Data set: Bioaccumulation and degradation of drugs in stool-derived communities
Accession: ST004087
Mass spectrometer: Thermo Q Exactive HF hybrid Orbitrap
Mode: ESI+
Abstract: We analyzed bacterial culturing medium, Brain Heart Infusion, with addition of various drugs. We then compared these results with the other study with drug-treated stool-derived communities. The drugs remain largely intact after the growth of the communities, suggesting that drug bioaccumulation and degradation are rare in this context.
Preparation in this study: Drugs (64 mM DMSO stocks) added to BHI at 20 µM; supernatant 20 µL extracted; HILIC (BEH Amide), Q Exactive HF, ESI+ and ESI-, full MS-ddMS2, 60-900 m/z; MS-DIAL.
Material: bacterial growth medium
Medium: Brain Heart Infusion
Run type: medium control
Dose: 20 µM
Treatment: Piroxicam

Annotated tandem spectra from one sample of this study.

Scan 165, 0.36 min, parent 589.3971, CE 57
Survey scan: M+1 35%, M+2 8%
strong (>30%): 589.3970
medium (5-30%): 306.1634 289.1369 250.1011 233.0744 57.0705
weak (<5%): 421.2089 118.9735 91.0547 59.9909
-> C33H57N4OS2+; most likely C33H56N4OS2 as [M+H]+. No structure assigned.
Structure candidates for C33H56N4OS2 [M+H]+, most likely first: CCCCCCCCSc1nc(Nc2cc(C(C)(C)C)c(O)c(C(C)(C)C)c2)nc(SCCCCCCCC)n1 (48%); not listed (52%)
Peak assignments: 57.0705: C4H9+; 59.9909: CH2NS+; 91.0547: C7H7+; 118.9735: C2H3N2S2+; 233.0744: C12H13N2OS+; 250.1011: C12H16N3OS+; 289.1369: C16H21N2OS+; 306.1634: C16H24N3OS+; 589.3970: precursor

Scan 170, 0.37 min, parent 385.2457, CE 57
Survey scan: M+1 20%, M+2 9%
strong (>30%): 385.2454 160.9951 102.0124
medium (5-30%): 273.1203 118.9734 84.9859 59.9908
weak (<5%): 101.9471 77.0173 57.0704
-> C19H37N4S2+; most likely C19H36N4S2 as [M+H]+. No structure assigned.
Structure candidates for C19H36N4S2 [M+H]+, most likely first: 4,6-bis(octylsulfanyl)-1,3,5-triazin-2-amine, CCCCCCCCSc1nc(N)nc(SCCCCCCCC)n1 (27%); 6-(dioctylamino)-1H-1,3,5-triazine-2,4-dithione, CCCCCCCCN(CCCCCCCC)c1nc(=S)[nH]c(=S)[nH]1 (15%); not listed (58%)
Peak assignments: 57.0704: C4H9+; 59.9908: CH2NS+; 84.9859: C2HN2S+; 101.9471: C2NS2+; 118.9734: C2H3N2S2+; 273.1203: C11H21N4S2+; 385.2454: precursor

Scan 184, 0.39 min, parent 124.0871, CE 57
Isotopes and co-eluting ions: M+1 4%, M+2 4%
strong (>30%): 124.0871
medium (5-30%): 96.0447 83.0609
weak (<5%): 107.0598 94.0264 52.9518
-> Ion formula C6H10N3+; adduct and structure open.
Peak assignments: 83.0609: C4H7N2+; 107.0598: C6H7N2+; 124.0871: precursor

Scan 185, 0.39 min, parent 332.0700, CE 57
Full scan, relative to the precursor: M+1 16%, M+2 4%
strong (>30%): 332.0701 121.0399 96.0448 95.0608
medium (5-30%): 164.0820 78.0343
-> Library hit: Piroxicam; C15H13N3O4S; [M+H]+; CN1C(C(=O)Nc2ccccn2)=C(O)c2ccccc2S1(=O)=O. Alternative with the same formula: CN1C(C(=O)Nc2ccccn2)C(=O)c2ccccc2S1(=O)=O.
Peak assignments: 78.0343: C5H4N+; 95.0608: C5H7N2+; 96.0448: C5H6NO+; 121.0399: C6H5N2O+; 164.0820: C8H10N3O+; 332.0701: precursor

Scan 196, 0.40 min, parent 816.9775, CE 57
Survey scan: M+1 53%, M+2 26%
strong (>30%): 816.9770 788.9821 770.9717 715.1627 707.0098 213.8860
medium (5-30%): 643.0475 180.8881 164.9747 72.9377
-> No annotation.

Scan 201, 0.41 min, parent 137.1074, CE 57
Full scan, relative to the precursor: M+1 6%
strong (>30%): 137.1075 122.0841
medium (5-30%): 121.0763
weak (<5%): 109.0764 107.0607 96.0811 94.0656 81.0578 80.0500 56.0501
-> C8H13N2+; most likely C8H12N2 as [M+H]+. No structure assigned.
Structure candidates for C8H12N2 [M+H]+, most likely first: 3-Ethyl-2,5-dimethylpyrazine, CCc1nc(C)cnc1C (42%); 2-ethyl-3,5-dimethylpyrazine, CCc1ncc(C)nc1C (25%); 5-Ethyl-2,3-dimethylpyrazine, CCc1cnc(C)c(C)n1 (14%); 2,6-Diethylpyrazine, CCc1cncc(CC)n1 (6%); not listed (13%)
Peak assignments: 56.0501: C3H6N+; 80.0500: C5H6N+; 94.0656: C6H8N+; 96.0811: C6H10N+; 107.0607: C6H7N2+; 109.0764: C6H9N2+; 121.0763: C7H9N2+; 122.0841: C7H10N2+•; 137.1075: precursor

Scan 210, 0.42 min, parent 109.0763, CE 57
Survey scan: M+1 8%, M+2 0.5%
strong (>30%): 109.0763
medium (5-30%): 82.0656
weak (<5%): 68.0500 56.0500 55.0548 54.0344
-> Ion formula C6H9N2+; adduct and structure open.
Peak assignments: 54.0344: C3H4N+; 55.0548: C4H7+; 56.0500: C3H6N+; 68.0500: C4H6N+; 82.0656: C5H8N+; 109.0763: precursor

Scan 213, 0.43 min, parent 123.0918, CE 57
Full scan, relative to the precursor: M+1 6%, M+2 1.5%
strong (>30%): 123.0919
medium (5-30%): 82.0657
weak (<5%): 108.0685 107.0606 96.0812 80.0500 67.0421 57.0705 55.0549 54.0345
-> Ion formula C7H11N2+; adduct and structure open. Class: Diazines. May be an in-source fragment.
Peak assignments: 54.0345: C3H4N+; 55.0549: C4H7+; 57.0705: C4H9+; 80.0500: C5H6N+; 82.0657: C5H8N+; 96.0812: C6H10N+; 107.0606: C6H7N2+; 108.0685: C6H8N2+•; 123.0919: precursor
